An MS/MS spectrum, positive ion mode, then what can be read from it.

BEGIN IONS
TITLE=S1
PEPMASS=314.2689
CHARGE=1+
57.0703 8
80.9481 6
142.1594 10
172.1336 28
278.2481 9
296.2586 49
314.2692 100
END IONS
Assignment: The ion is C18H36NO3+. It comes off at 277 s.
Peaks: m/z 57.0703 C4H9+; m/z 142.1594 C9H20N+; m/z 172.1336 C9H18NO2+; m/z 278.2481 C18H32NO+; m/z 296.2586 C18H34NO2+; m/z 314.2692 precursor

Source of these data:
Organism or sample type: Homo sapiens
Mass spectrometer: Q Exactive
Preparation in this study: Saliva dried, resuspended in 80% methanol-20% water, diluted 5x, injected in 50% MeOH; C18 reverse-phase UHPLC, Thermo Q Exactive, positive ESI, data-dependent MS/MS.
This injection: extract: 80% methanol; material: saliva; time: waking
Title: SEED - Saliva Dataset
Keywords: saliva, human, SEED
MassIVE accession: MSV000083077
